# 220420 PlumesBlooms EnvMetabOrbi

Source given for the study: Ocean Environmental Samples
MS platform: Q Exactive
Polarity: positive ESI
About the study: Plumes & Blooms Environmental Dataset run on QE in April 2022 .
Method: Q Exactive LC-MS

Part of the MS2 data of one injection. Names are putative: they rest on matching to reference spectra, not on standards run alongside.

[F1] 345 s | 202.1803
strong (>30%): 83.086 [C6H11+] 149.133 [C11H17+ (2 H2O + NH3 lost)] 167.143 [C11H19O+ (H2O + NH3 lost)]
medium (5-30%): 81.070 [C6H9+] 93.070 [C7H9+] 95.086 [C7H11+] 97.065 [C6H9O+] 97.101 [C7H13+] 100.076 [C5H10NO+] 107.086 [C8H11+ (C3H13NO2 lost)] 109.101 [C8H13+ (C3H11NO2 lost)] 111.080 [C7H11O+ (C4H13NO lost)] 114.091 [C6H12NO+ (C5H12O lost)] 121.101 [C9H13+ (C2H11NO2 lost)] 123.117 [C9H15+ (C2H9NO2 lost)] 125.096 [C8H13O+ (C3H11NO lost)] 184.170 [C11H22NO+ (H2O lost)] 202.180 [precursor]
Call: The ion is C11H24NO2+.

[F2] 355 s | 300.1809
strong (>30%): 99.044 [C5H7O2+] 183.102 [C10H15O3+] 223.133 [C13H19O3+ (C2H7NO2 lost)] 247.133 [C15H19O3+ (2 H2O + NH3 lost)] 265.144 [C15H21O4+ (H2O + NH3 lost)] 283.152
medium (5-30%): 89.060 [C4H9O2+] 101.060 [C5H9O2+] 123.081 [C8H11O+] 133.086 137.096 [C9H13O+] 149.060 [C9H9O2+] 165.091 [C10H13O2+] 187.112 [C13H15O+] 205.123 [C13H17O2+ (C2H9NO3 lost)] 229.122 [C15H17O2+ (H9NO3 lost)] 282.243 283.176
Call: Likely formula C15H22O5 ([M+NH4]+, ion C15H26NO5+).
Ranked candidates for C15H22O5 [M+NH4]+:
2,5,8,11,14-Pentadecanepentone, CC(=O)CCC(=O)CCC(=O)CCC(=O)CCC(C)=O: 0.13
other: 0.87

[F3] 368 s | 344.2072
strong (>30%): 149.060 [C9H9O2+]
medium (5-30%): 89.060 [C4H9O2+] 133.086 299.149 [C15H23O6+ (C2H7N lost)] 327.205
weak (<5%): 87.044 97.065 99.044 105.034 [C7H5O+] 109.065 133.065 177.112 231.138 249.149 281.174 291.160 309.170 [C17H25O5+ (H2O + NH3 lost)] 344.209 [precursor]
Call: Ion formula probably C17H30NO6+.

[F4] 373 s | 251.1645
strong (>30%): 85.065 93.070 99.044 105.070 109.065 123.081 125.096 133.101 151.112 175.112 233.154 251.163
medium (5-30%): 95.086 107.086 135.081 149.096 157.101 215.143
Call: No annotation.

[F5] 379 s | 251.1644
strong (>30%): 93.070 [C7H9+] 111.081 [C7H11O+] 133.101 169.122 [C10H17O2+ (C5H6O lost)] 251.164 [precursor]
medium (5-30%): 85.065 [C5H9O+] 105.070 [C8H9+] 107.086 [C8H11+] 109.065 [C7H9O+] 123.081 [C8H11O+] 125.096 [C8H13O+] 135.080 [C9H11O+] 151.112 [C10H15O+] 157.101 [C12H13+ (C3H10O3 lost)] 175.112 [C12H15O+ (C3H8O2 lost)] 191.143 [C13H19O+ (C2H4O2 lost)] 215.144 [C15H19O+ (2 H2O lost)] 233.154 [C15H21O2+ (H2O lost)]
Call: The ion is C15H23O3+.

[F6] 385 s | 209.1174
strong (>30%): 83.049 [C5H7O+] 209.117 [precursor]
medium (5-30%): 109.065 [C7H9O+] 111.044 [C6H7O2+ (C6H10O lost)] 133.101 151.112 [C10H15O+ (C2H2O2 lost)] 167.107 [C10H15O2+ (C2H2O lost)]
weak (<5%): 85.065 93.070 105.070 107.085 119.086 [C9H11+ (C3H6O3 lost)] 121.101 123.081 131.086 149.133 151.076 173.133
Call: The ion is C12H17O3+.

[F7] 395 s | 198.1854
strong (>30%): 81.070 [C6H9+] 83.086 [C6H11+] 97.101 [C7H13+] 107.086 [C8H11+ (C4H13NO lost)] 163.148 [C12H19+ (H2O + NH3 lost)] 181.159 [C12H21O+ (NH3 lost)] 198.185 [precursor]
medium (5-30%): 86.060 [C4H8NO+] 93.070 [C7H9+] 95.086 [C7H11+] 97.065 [C6H9O+] 100.076 [C5H10NO+ (C7H14 lost)] 109.101 [C8H13+ (C4H11NO lost)] 111.080 [C7H11O+ (C5H13N lost)] 114.091 [C6H12NO+ (C6H12 lost)] 121.101 [C9H13+ (C3H11NO lost)] 125.096 [C8H13O+ (C4H11N lost)] 128.107 [C7H14NO+ (C5H10 lost)]
Call: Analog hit: 3-hydroxylauric acid | CCCCCCCCCC(O)CC(=O)O | [M+H-H2O]+ | delta -0.9840 | +HN -O. 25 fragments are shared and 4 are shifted. Ion formula C12H24NO+. Most simply O replaced by NH (such as acid to amide), position undetermined.

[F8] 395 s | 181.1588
strong (>30%): 81.070 [C6H9+] 83.086 [C6H11+ (C6H10O lost)] 95.086 [C7H11+ (C5H10O lost)] 97.101 [C7H13+ (C5H8O lost)] 107.086 [C8H11+ (C4H10O lost)] 121.101 [C9H13+ (C3H8O lost)] 163.148 [C12H19+ (H2O lost)] 181.159 [precursor]
medium (5-30%): 79.054 [C6H7+] 85.065 [C5H9O+ (C7H12 lost)] 93.070 [C7H9+ (C5H12O lost)] 97.065 [C6H9O+ (C6H12 lost)] 109.101 [C8H13+ (C4H8O lost)] 111.080 [C7H11O+ (C5H10 lost)] 123.117 [C9H15+ (C3H6O lost)] 125.096 [C8H13O+ (C4H8 lost)] 135.117 [C10H15+ (C2H6O lost)]
weak (<5%): 137.133 [C10H17+ (C2H4O lost)]
Call: The ion is C12H21O+.

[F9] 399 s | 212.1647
strong (>30%): 81.070 [C6H9+] 93.070 [C7H9+] 107.086 [C8H11+] 135.117 [C10H15+ (C2H7NO2 lost)] 149.133 [C11H17+ (CH5NO2 lost)] 159.117 [C12H15+ (2 H2O + NH3 lost)] 177.127 [C12H17O+ (H2O + NH3 lost)] 195.138 [C12H19O2+ (NH3 lost)]
medium (5-30%): 79.054 [C6H7+] 83.086 [C6H11+] 91.054 [C7H7+] 95.086 [C7H11+] 97.065 [C6H9O+] 117.070 [C9H9+ (C3H13NO2 lost)] 121.101 [C9H13+ (C3H9NO2 lost)] 131.086 [C10H11+ (C2H11NO2 lost)] 133.101 212.164 [precursor]
Call: The ion is C12H22NO2+.

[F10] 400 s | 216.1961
strong (>30%): 83.086 [C6H11+] 97.101 [C7H13+] 107.086 [C8H11+] 163.148 [C12H19+ (2 H2O + NH3 lost)] 181.159 [C12H21O+ (H2O + NH3 lost)]
medium (5-30%): 81.070 [C6H9+] 93.070 [C7H9+] 95.086 [C7H11+] 97.065 [C6H9O+] 109.101 [C8H13+] 111.081 [C7H11O+] 121.101 [C9H13+ (C3H13NO2 lost)] 123.117 [C9H15+ (C3H11NO2 lost)] 125.096 135.117 [C10H15+ (C2H11NO2 lost)] 139.112 [C9H15O+ (C3H11NO lost)] 198.185 [C12H24NO+ (H2O lost)] 216.196 [precursor]
Call: The ion is C12H26NO2+.

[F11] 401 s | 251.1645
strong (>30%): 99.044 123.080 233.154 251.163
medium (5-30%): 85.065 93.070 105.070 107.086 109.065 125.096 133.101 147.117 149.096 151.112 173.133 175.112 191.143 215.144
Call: Not annotated.

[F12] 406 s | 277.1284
strong (>30%): 157.050 [C7H9O4+]
medium (5-30%): 105.018 [C3H5O4+] 129.018 [C5H5O4+] 133.050 [C5H9O4+]
weak (<5%): 87.008 [C3H3O3+] 111.008 [C5H3O3+] 115.039 [C5H7O3+] 139.003 157.014 171.138 185.044 203.091 [C9H15O5+ (C3H6O2 lost)]
Call: Neutral formula C12H20O7 ([M+H]+); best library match Triethyl citrate, SMILES C(C)OC(=O)CC(O)(CC(=O)OCC)C(=O)OCC. Belongs to Carboxylic acids and derivatives.

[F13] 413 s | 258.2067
strong (>30%): 81.070 [C6H9+] 95.086 [C7H11+] 121.101 [C9H13+] 147.117 [C11H15+] 187.148 [C14H19+ (H9NO3 lost)] 223.170 [C14H23O2+ (H2O + NH3 lost)]
medium (5-30%): 93.070 [C7H9+] 97.065 [C6H9O+] 107.086 [C8H11+] 111.081 [C7H11O+] 131.086 [C10H11+] 135.117 [C10H15+] 145.101 [C11H13+] 181.159 [C12H21O+ (C2H7NO2 lost)] 205.159 [C14H21O+ (2 H2O + NH3 lost)] 223.136 241.180 [C14H25O3+ (NH3 lost)] 258.204 [precursor]
Call: Likely formula C14H24O3 ([M+NH4]+, ion C14H28NO3+).

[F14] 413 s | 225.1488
strong (>30%): 95.086 [C7H11+] 107.086 [C8H11+] 109.065 [C7H9O+] 147.117 [C11H15+ (C2H6O3 lost)] 149.096 [C10H13O+ (C3H8O2 lost)] 165.128 [C11H17O+ (C2H4O2 lost)] 167.107 [C10H15O2+ (C3H6O lost)] 207.138 [C13H19O2+ (H2O lost)]
medium (5-30%): 81.070 [C6H9+] 85.065 [C5H9O+] 105.070 [C8H9+] 113.060 [C6H9O2+] 119.086 [C9H11+] 121.101 [C9H13+] 123.117 [C9H15+] 139.112 [C9H15O+ (C4H6O2 lost)] 189.128 [C13H17O+ (2 H2O lost)] 225.149 [precursor]
Call: The ion is C13H21O3+.

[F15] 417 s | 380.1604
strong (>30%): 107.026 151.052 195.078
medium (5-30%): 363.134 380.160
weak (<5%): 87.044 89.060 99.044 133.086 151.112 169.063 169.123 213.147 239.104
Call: Not annotated.

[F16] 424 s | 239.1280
strong (>30%): 105.034 [C7H5O+] 163.075 [C10H11O2+ (C3H8O2 lost)]
medium (5-30%): 121.101 [C9H13+] 123.081 [C8H11O+]
weak (<5%): 85.065 89.060 [C4H9O2+] 91.054 95.049 101.060 133.086 139.112 149.073 161.133 163.111 179.143 181.122 203.143 221.154
Call: Likely formula C13H18O4 ([M+H]+, ion C13H19O4+). Likely class: Benzene and substituted derivatives.

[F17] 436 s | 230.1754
strong (>30%): 135.117 [C10H15+ (C2H9NO3 lost)] 198.149 [C11H20NO2+ (CH4O lost)]
medium (5-30%): 93.070 [C7H9+] 97.065 [C6H9O+] 107.086 [C8H11+] 152.143 [C10H18N+ (C2H6O3 lost)] 153.127 [C10H17O+ (C2H7NO2 lost)] 163.112 [C11H15O+ (CH9NO2 lost)] 170.154 [C10H20NO+ (C2H4O2 lost)] 180.138 [C11H18NO+ (CH6O2 lost)] 195.138 [C12H19O2+ (H2O + NH3 lost)]
weak (<5%): 79.054 81.070 [C6H9+] 95.086 [C7H11+] 111.080 121.101 [C9H13+] 145.101 213.149
Call: Likely formula C12H23NO3 ([M+H]+, ion C12H24NO3+). Likely class: Fatty Acyls.

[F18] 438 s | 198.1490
strong (>30%): 107.086 [C8H11+ (C3H9NO2 lost)] 135.117 [C10H15+ (CH5NO2 lost)] 152.144 [C10H18N+ (CH2O2 lost)] 153.128 [C10H17O+ (CH3NO lost)] 198.149 [precursor]
medium (5-30%): 79.055 [C6H7+] 81.070 [C6H9+] 93.070 [C7H9+] 95.086 [C7H11+] 97.065 [C6H9O+] 100.076 [C5H10NO+ (C6H10O lost)] 109.101 [C8H13+ (C3H7NO2 lost)] 111.081 [C7H11O+ (C4H9NO lost)] 111.117 [C8H15+ (C3H5NO2 lost)] 114.092 [C6H12NO+ (C5H8O lost)] 163.112 [C11H15O+ (H2O + NH3 lost)] 170.154 [C10H20NO+ (CO lost)] 180.138 [C11H18NO+ (H2O lost)]
Call: The ion is C11H20NO2+.

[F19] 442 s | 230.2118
strong (>30%): 81.070 [C6H9+] 83.086 [C6H11+] 95.086 [C7H11+] 97.101 [C7H13+] 121.101 [C9H13+] 135.117 [C10H15+ (C3H13NO2 lost)] 177.164 [C13H21+ (2 H2O + NH3 lost)] 195.174 [C13H23O+ (H2O + NH3 lost)]
medium (5-30%): 93.070 [C7H9+] 97.065 [C6H9O+] 107.086 [C8H11+] 109.101 [C8H13+] 111.081 [C7H11O+] 111.117 [C8H15+] 125.096 [C8H13O+] 139.112 212.201 [C13H26NO+ (H2O lost)] 230.212 [precursor]
Call: The ion is C13H28NO2+. Likely class: Fatty Acyls.

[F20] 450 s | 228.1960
strong (>30%): 81.070 [C6H9+] 83.086 [C6H11+] 95.086 [C7H11+] 109.101 [C8H13+] 165.164 [C12H21+ (CH5NO2 lost)] 175.148 [C13H19+ (2 H2O + NH3 lost)]
medium (5-30%): 93.070 [C7H9+] 97.101 [C7H13+] 111.081 [C7H11O+] 119.086 [C9H11+] 123.117 [C9H15+] 133.101 135.117 [C10H15+ (C3H11NO2 lost)] 147.117 [C11H15+ (C2H11NO2 lost)] 193.159 [C13H21O+ (H2O + NH3 lost)] 211.169 [C13H23O2+ (NH3 lost)] 211.189 228.196 [precursor]
Call: The ion is C13H26NO2+.

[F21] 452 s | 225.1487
strong (>30%): 121.101 [C9H13+] 161.133 [C12H17+ (CH2O2 + H2O lost)] 165.128 [C11H17O+ (C2H4O2 lost)] 207.138 [C13H19O2+ (H2O lost)] 225.149 [precursor]
medium (5-30%): 81.070 [C6H9+] 93.070 [C7H9+] 95.086 [C7H11+] 105.070 [C8H9+] 107.086 [C8H11+] 109.065 [C7H9O+] 109.101 [C8H13+] 119.086 [C9H11+] 125.096 [C8H13O+] 147.117 [C11H15+ (C2H6O3 lost)] 149.096 [C10H13O+ (C3H8O2 lost)] 167.107 [C10H15O2+ (C3H6O lost)] 179.143 [C12H19O+ (CH2O2 lost)]
Call: The ion is C13H21O3+.

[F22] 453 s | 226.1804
strong (>30%): 81.070 [C6H9+] 93.070 [C7H9+] 95.086 [C7H11+] 107.086 [C8H11+] 131.086 [C10H11+ (C3H13NO2 lost)] 163.148 [C12H19+ (CH5NO2 lost)] 173.133 [C13H17+ (2 H2O + NH3 lost)]
medium (5-30%): 79.054 [C6H7+] 83.086 [C6H11+] 91.054 [C7H7+] 109.101 [C8H13+] 121.101 [C9H13+] 135.117 [C10H15+ (C3H9NO2 lost)] 147.117 [C11H15+ (C2H9NO2 lost)] 149.133 [C11H17+ (C2H7NO2 lost)] 191.143 [C13H19O+ (H2O + NH3 lost)] 209.154 [C13H21O2+ (NH3 lost)] 226.180 [precursor]
Call: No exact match. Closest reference: Brassylic acid, O=C(O)CCCCCCCCCCCC(=O)O ([M+H-H2O]+ 227.1642), shifted by -0.9840 (+HN -O). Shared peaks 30, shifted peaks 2. Ion formula C13H24NO2+. Suggests O replaced by NH (such as acid to amide). The link is tentative.

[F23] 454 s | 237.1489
strong (>30%): 81.070 [C6H9+] 93.070 [C7H9+] 99.044 [C5H7O2+] 109.065 [C7H9O+] 133.101 151.112 [C10H15O+ (C4H6O2 lost)] 173.133 [C13H17+ (CH2O2 + H2O lost)] 191.143 [C13H19O+ (CH2O2 lost)] 219.139 [C14H19O2+ (H2O lost)] 219.173 237.148 [precursor]
medium (5-30%): 105.070 [C8H9+] 107.086 [C8H11+] 119.086 [C9H11+] 121.101 [C9H13+] 135.080 [C9H11O+] 159.118 [C12H15+ (C2H6O3 lost)] 177.127 [C12H17O+ (C2H4O2 lost)]
Call: The ion is C14H21O3+.

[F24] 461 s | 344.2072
strong (>30%): 165.091 [C10H13O2+] 179.107 [C11H15O2+] 207.102 225.112 [C12H17O4+] 309.170 [C17H25O5+ (H2O + NH3 lost)]
medium (5-30%): 89.060 [C4H9O2+] 99.081 [C6H11O+] 109.101 [C8H13+] 119.086 [C9H11+] 133.086 137.096 [C9H13O+] 149.060 [C9H9O2+] 151.039 [C8H7O3+] 169.049 [C8H9O4+] 191.143 [C13H19O+] 209.154 [C13H21O2+] 211.097 [C11H15O4+] 327.178
Call: Likely formula C17H26O6 ([M+NH4]+, ion C17H30NO6+).

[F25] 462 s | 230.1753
strong (>30%): 130.123 [C7H16NO+] 149.133 [C11H17+ (CH7NO3 lost)]
medium (5-30%): 81.070 [C6H9+] 83.086 [C6H11+] 85.065 [C5H9O+] 93.070 [C7H9+] 95.086 [C7H11+] 107.086 [C8H11+] 111.081 [C7H11O+] 135.117 [C10H15+ (C2H9NO3 lost)] 156.102 [C8H14NO2+ (C4H10O lost)] 167.143 [C11H19O+ (CH5NO2 lost)] 177.128 [C12H17O+ (2 H2O + NH3 lost)] 195.138 [C12H19O2+ (H2O + NH3 lost)] 212.165 [C12H22NO2+ (H2O lost)] 212.237 213.149 [C12H21O3+ (NH3 lost)] 230.174 [precursor]
Call: The ion is C12H24NO3+.

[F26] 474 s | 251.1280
strong (>30%): 149.060 [C9H9O2+] 205.123 [C13H17O2+ (CH2O2 lost)] 233.118 [C14H17O3+ (H2O lost)]
medium (5-30%): 121.028 [C7H5O2+]
weak (<5%): 101.060 123.081 129.055 145.101 147.117 177.091 205.158 233.155 251.128 [precursor]
Call: Likely formula C14H18O4 ([M+H]+, ion C14H19O4+). Likely class: Organooxygen compounds.
Ranked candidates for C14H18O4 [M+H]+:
5-(4-ethoxyphenyl)-3-methyl-5-oxopentanoic acid, CCOc1ccc(C(=O)CC(C)CC(=O)O)cc1: 0.22
6-(4-ethoxyphenyl)-6-oxohexanoic acid, CCOc1ccc(C(=O)CCCCC(=O)O)cc1: 0.17
other: 0.61

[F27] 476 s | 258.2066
strong (>30%): 240.196 [C14H26NO2+ (H2O lost)]
medium (5-30%): 81.070 [C6H9+] 95.086 [C7H11+] 121.101 [C9H13+] 135.117 [C10H15+] 177.164 [C13H21+ (CH7NO3 lost)] 194.190 [C13H24N+ (CH2O2 + H2O lost)] 222.185 [C14H24NO+ (2 H2O lost)]
weak (<5%): 83.086 93.070 97.101 [C7H13+] 107.086 [C8H11+] 109.101 [C8H13+] 138.128 [C9H16N+] 187.148 195.174 212.201 223.169
Call: Likely formula C14H27NO3 ([M+H]+, ion C14H28NO3+).
Ranked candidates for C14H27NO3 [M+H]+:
14-amino-14-oxotetradecanoic acid, NC(=O)CCCCCCCCCCCCC(=O)O (in silico): 0.16
other: 0.84

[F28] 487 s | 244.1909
strong (>30%): 149.132 [C11H17+ (C2H9NO3 lost)] 212.164 [C12H22NO2+ (CH4O lost)]
medium (5-30%): 81.070 [C6H9+] 83.086 [C6H11+] 93.070 [C7H9+] 107.085 [C8H11+] 121.101 [C9H13+] 159.117 [C12H15+ (CH11NO3 lost)] 166.159 [C11H20N+ (C2H6O3 lost)] 167.143 [C11H19O+ (C2H7NO2 lost)] 184.170 [C11H22NO+ (C2H4O2 lost)] 194.154 [C12H20NO+ (CH6O2 lost)]
weak (<5%): 95.085 [C7H11+] 97.065 [C6H9O+] 109.101 111.080 [C7H11O+] 135.117 177.127 [C12H17O+ (CH9NO2 lost)]
Call: The ion is C13H26NO3+. Likely class: Fatty Acyls.

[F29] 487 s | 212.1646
strong (>30%): 83.086 [C6H11+] 149.133 [C11H17+ (CH5NO2 lost)] 166.159 [C11H20N+ (CH2O2 lost)] 212.165 [precursor]
medium (5-30%): 81.070 [C6H9+] 93.070 [C7H9+] 95.086 [C7H11+] 97.065 [C6H9O+] 100.076 [C5H10NO+] 107.086 [C8H11+] 109.101 [C8H13+] 111.080 [C7H11O+] 114.091 [C6H12NO+ (C6H10O lost)] 121.101 [C9H13+ (C3H9NO2 lost)] 159.117 [C12H15+ (2 H2O + NH3 lost)] 167.143 [C11H19O+ (CH3NO lost)] 184.170 [C11H22NO+ (CO lost)] 194.154 [C12H20NO+ (H2O lost)]
Call: The ion is C12H22NO2+.
